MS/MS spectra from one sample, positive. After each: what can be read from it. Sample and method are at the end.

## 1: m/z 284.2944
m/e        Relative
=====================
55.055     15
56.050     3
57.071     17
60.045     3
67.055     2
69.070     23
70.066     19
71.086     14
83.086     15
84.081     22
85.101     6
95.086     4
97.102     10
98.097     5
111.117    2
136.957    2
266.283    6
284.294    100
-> Ion C18H38NO+, likely [M+H]+ of C18H37NO; structure open. It comes off at 6.6 min.
Chance of each structure for C18H37NO [M+H]+: N-octadecylidenehydroxylamine, CCCCCCCCCCCCCCCCCC=NO (18%); something else (82%)
Assigned peaks: 284.294 C18H38NO+ precursor; 266.283 C18H36N+; 111.117 C8H15+; 98.097 C6H12N+; 97.102 C7H13+; 95.086 C7H11+; 85.101 C6H13+; 84.081 C5H10N+; 83.086 C6H11+; 71.086 C5H11+; 70.066 C4H8N+; 69.070 C5H9+; 67.055 C5H7+; 60.045 C2H6NO+; 57.071 C4H9+; 56.050 C3H6N+; 55.055 C4H7+

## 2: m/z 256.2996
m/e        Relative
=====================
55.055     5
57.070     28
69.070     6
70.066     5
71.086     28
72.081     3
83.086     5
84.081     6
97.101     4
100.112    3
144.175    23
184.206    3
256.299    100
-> Composition C17H38N+; not identified further. Likely class: Organonitrogen compounds. It comes off at 6.6 min.
Assigned peaks: 256.299 C17H38N+ precursor; 184.206 C12H26N+; 144.175 C9H22N+; 100.112 C6H14N+; 97.101 C7H13+; 83.086 C6H11+; 72.081 C4H10N+; 71.086 C5H11+; 69.070 C5H9+; 57.070 C4H9+; 55.055 C4H7+

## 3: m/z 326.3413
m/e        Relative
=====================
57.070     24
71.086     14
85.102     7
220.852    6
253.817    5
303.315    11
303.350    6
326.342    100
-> Composition C21H44NO+; not identified further. It comes off at 6.6 min.
Assigned peaks: 326.342 C21H44NO+ precursor; 85.102 C6H13+; 71.086 C5H11+; 57.070 C4H9+

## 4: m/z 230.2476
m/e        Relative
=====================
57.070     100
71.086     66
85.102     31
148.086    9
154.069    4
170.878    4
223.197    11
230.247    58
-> Composition C14H32NO+; not identified further. It comes off at 6.6 min.
Assigned peaks: 230.247 C14H32NO+ precursor; 85.102 C6H13+; 71.086 C5H11+; 57.070 C4H9+

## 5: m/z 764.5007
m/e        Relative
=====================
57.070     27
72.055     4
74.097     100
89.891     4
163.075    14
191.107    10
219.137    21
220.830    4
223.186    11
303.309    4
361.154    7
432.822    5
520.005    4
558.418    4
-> No confident match or formula. It comes off at 6.6 min.

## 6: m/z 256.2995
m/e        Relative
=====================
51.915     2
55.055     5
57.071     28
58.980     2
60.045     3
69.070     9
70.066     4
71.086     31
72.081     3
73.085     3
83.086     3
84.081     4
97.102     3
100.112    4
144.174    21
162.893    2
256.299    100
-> Composition C17H38N+; not identified further. Likely class: Organonitrogen compounds. It comes off at 6.7 min.
Assigned peaks: 256.299 C17H38N+ precursor; 144.174 C9H22N+; 100.112 C6H14N+; 97.102 C7H13+; 83.086 C6H11+; 72.081 C4H10N+; 71.086 C5H11+; 69.070 C5H9+; 57.071 C4H9+; 55.055 C4H7+

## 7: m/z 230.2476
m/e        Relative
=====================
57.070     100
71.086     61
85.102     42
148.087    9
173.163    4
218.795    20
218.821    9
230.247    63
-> Composition C14H32NO+; not identified further. It comes off at 6.7 min.
Assigned peaks: 230.247 C14H32NO+ precursor; 85.102 C6H13+; 71.086 C5H11+; 57.070 C4H9+

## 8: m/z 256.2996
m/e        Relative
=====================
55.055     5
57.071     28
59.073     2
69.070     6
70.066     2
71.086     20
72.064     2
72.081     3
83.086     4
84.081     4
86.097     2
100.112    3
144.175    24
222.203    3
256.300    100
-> Composition C17H38N+; not identified further. Likely class: Organonitrogen compounds. It comes off at 6.8 min.
Assigned peaks: 256.300 C17H38N+ precursor; 144.175 C9H22N+; 100.112 C6H14N+; 86.097 C5H12N+; 83.086 C6H11+; 72.081 C4H10N+; 71.086 C5H11+; 69.070 C5H9+; 57.071 C4H9+; 55.055 C4H7+

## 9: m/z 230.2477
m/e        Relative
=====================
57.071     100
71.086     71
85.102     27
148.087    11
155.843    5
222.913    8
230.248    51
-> Composition C14H32NO+; not identified further. It comes off at 6.8 min.
Assigned peaks: 230.248 C14H32NO+ precursor; 85.102 C6H13+; 71.086 C5H11+; 57.071 C4H9+

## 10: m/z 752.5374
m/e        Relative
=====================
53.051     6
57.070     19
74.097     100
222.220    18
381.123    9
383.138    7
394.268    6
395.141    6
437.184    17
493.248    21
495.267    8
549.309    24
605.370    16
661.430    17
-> No annotation. It comes off at 6.8 min.

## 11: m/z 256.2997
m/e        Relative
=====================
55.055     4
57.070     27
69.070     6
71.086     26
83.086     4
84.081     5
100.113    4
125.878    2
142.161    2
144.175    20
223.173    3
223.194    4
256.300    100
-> Composition C17H38N+; not identified further. Likely class: Organonitrogen compounds. It comes off at 6.8 min.
Assigned peaks: 256.300 C17H38N+ precursor; 144.175 C9H22N+; 100.113 C6H14N+; 83.086 C6H11+; 71.086 C5H11+; 69.070 C5H9+; 57.070 C4H9+; 55.055 C4H7+

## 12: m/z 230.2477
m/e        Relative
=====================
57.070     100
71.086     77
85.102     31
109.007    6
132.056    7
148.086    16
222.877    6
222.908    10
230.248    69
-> Composition C14H32NO+; not identified further. It comes off at 6.9 min.
Assigned peaks: 230.248 C14H32NO+ precursor; 85.102 C6H13+; 71.086 C5H11+; 57.070 C4H9+

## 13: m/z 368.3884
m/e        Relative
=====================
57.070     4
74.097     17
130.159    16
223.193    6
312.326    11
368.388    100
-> Ion C24H50NO+, likely [M+H]+ of C24H49NO; structure open. Likely class: Fatty Acyls. It comes off at 6.9 min.
Assigned peaks: 368.388 C24H50NO+ precursor; 312.326 C20H42NO+; 130.159 C8H20N+; 74.097 C4H12N+; 57.070 C4H9+

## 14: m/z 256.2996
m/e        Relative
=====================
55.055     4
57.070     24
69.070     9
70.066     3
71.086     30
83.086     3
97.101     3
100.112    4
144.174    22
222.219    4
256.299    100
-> Composition C17H38N+; not identified further. Likely class: Organonitrogen compounds. It comes off at 6.9 min.
Assigned peaks: 256.299 C17H38N+ precursor; 144.174 C9H22N+; 100.112 C6H14N+; 97.101 C7H13+; 83.086 C6H11+; 71.086 C5H11+; 69.070 C5H9+; 57.070 C4H9+; 55.055 C4H7+

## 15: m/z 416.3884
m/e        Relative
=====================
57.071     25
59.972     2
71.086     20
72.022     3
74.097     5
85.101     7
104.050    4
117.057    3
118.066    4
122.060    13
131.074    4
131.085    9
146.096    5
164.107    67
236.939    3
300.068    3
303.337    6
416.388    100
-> Ion C28H50NO+, likely [M+H]+ of C28H49NO; structure open. It comes off at 6.9 min.
Assigned peaks: 416.388 C28H50NO+ precursor; 164.107 C10H14NO+; 146.096 C10H12N+; 131.085 C10H11+; 122.060 C7H8NO+; 118.066 C8H8N+; 104.050 C7H6N+; 85.101 C6H13+; 74.097 C4H12N+; 71.086 C5H11+; 57.071 C4H9+

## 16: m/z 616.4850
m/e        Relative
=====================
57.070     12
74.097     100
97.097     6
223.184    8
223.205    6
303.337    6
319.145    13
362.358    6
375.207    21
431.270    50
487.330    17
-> Unknown. It comes off at 7.0 min.

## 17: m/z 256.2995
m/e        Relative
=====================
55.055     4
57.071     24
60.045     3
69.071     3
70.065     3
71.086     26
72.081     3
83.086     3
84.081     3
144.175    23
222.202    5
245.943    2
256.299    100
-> Composition C17H38N+; not identified further. Likely class: Organonitrogen compounds. It comes off at 7.0 min.
Assigned peaks: 256.299 C17H38N+ precursor; 144.175 C9H22N+; 83.086 C6H11+; 72.081 C4H10N+; 71.086 C5H11+; 69.071 C5H9+; 57.071 C4H9+; 55.055 C4H7+

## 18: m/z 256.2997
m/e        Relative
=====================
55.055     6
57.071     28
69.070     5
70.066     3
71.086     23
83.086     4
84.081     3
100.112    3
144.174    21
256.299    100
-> Composition C17H38N+; not identified further. Likely class: Organonitrogen compounds. It comes off at 7.1 min.
Assigned peaks: 256.299 C17H38N+ precursor; 144.174 C9H22N+; 100.112 C6H14N+; 83.086 C6H11+; 71.086 C5H11+; 69.070 C5H9+; 57.071 C4H9+; 55.055 C4H7+

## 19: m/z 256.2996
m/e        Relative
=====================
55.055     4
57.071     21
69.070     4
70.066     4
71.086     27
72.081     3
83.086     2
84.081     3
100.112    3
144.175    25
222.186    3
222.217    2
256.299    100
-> Composition C17H38N+; not identified further. Likely class: Organonitrogen compounds. It comes off at 7.2 min.
Assigned peaks: 256.299 C17H38N+ precursor; 144.175 C9H22N+; 100.112 C6H14N+; 83.086 C6H11+; 72.081 C4H10N+; 71.086 C5H11+; 69.070 C5H9+; 57.071 C4H9+; 55.055 C4H7+

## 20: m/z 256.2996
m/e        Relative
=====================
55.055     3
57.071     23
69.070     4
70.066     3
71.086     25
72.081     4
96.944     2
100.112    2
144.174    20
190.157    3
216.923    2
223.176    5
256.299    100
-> Composition C17H38N+; not identified further. Likely class: Organonitrogen compounds. It comes off at 7.4 min.
Assigned peaks: 256.299 C17H38N+ precursor; 144.174 C9H22N+; 100.112 C6H14N+; 72.081 C4H10N+; 71.086 C5H11+; 69.070 C5H9+; 57.071 C4H9+; 55.055 C4H7+

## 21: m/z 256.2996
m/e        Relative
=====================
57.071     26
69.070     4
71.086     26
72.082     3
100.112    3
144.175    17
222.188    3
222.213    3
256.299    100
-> Composition C17H38N+; not identified further. Likely class: Organonitrogen compounds. It comes off at 7.5 min.
Assigned peaks: 256.299 C17H38N+ precursor; 144.175 C9H22N+; 100.112 C6H14N+; 72.082 C4H10N+; 71.086 C5H11+; 69.070 C5H9+; 57.071 C4H9+

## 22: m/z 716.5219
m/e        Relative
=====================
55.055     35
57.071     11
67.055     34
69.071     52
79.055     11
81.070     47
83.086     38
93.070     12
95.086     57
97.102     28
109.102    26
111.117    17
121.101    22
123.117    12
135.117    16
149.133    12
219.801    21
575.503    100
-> phosphatidylethanolamine; PE 34:2; C39H74NO8P; [M+H]+. It comes off at 7.5 min.
Assigned peaks: 575.503 C37H67O4+; 149.133 C11H17+; 135.117 C10H15+; 123.117 C9H15+; 121.101 C9H13+; 111.117 C8H15+; 109.102 C8H13+; 97.102 C7H13+; 95.086 C7H11+; 93.070 C7H9+; 83.086 C6H11+; 81.070 C6H9+; 79.055 C6H7+; 69.071 C5H9+; 67.055 C5H7+; 57.071 C4H9+; 55.055 C4H7+

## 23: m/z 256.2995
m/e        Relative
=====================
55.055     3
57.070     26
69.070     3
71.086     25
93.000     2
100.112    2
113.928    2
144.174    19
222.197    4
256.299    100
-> Composition C17H38N+; not identified further. Likely class: Organonitrogen compounds. It comes off at 7.6 min.
Assigned peaks: 256.299 C17H38N+ precursor; 144.174 C9H22N+; 100.112 C6H14N+; 71.086 C5H11+; 69.070 C5H9+; 57.070 C4H9+; 55.055 C4H7+

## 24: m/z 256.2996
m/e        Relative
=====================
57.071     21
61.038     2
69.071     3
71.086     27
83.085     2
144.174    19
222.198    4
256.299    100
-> Composition C17H38N+; not identified further. Likely class: Organonitrogen compounds. It comes off at 7.6 min.
Assigned peaks: 256.299 C17H38N+ precursor; 144.174 C9H22N+; 83.085 C6H11+; 71.086 C5H11+; 69.071 C5H9+; 57.071 C4H9+

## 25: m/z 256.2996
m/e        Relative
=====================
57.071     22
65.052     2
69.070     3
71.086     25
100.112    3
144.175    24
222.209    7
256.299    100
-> Composition C17H38N+; not identified further. Likely class: Organonitrogen compounds. It comes off at 7.7 min.
Assigned peaks: 256.299 C17H38N+ precursor; 144.175 C9H22N+; 100.112 C6H14N+; 71.086 C5H11+; 69.070 C5H9+; 57.071 C4H9+

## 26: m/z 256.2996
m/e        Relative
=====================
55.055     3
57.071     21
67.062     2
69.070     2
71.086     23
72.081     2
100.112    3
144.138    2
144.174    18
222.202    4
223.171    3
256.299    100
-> Composition C17H38N+; not identified further. Likely class: Organonitrogen compounds. It comes off at 7.8 min.
Assigned peaks: 256.299 C17H38N+ precursor; 144.174 C9H22N+; 100.112 C6H14N+; 72.081 C4H10N+; 71.086 C5H11+; 69.070 C5H9+; 57.071 C4H9+; 55.055 C4H7+

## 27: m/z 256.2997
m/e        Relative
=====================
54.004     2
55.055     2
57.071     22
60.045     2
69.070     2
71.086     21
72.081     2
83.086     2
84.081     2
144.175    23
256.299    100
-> Composition C17H38N+; not identified further. Likely class: Organonitrogen compounds. It comes off at 7.9 min.
Assigned peaks: 256.299 C17H38N+ precursor; 144.175 C9H22N+; 83.086 C6H11+; 72.081 C4H10N+; 71.086 C5H11+; 69.070 C5H9+; 57.071 C4H9+; 55.055 C4H7+

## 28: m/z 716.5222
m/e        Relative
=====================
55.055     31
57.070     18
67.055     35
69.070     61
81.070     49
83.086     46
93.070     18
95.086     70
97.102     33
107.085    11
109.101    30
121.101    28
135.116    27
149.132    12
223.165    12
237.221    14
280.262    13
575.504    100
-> [M+H]+ of PE 34:2, C39H74NO8P (rule-based lipid annotation). It comes off at 7.9 min.
Assigned peaks: 575.504 C37H67O4+; 237.221 C16H29O+; 149.132 C11H17+; 135.116 C10H15+; 121.101 C9H13+; 109.101 C8H13+; 107.085 C8H11+; 97.102 C7H13+; 95.086 C7H11+; 93.070 C7H9+; 83.086 C6H11+; 81.070 C6H9+; 69.070 C5H9+; 67.055 C5H7+; 57.070 C4H9+; 55.055 C4H7+

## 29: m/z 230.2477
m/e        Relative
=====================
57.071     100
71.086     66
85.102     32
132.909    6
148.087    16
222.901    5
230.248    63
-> Composition C14H32NO+; not identified further. It comes off at 7.9 min.
Assigned peaks: 230.248 C14H32NO+ precursor; 85.102 C6H13+; 71.086 C5H11+; 57.071 C4H9+

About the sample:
Organism or sample type: Pseudomonas donghuensis
Instrument: Q Exactive HF
Strain: SVBP6
Title: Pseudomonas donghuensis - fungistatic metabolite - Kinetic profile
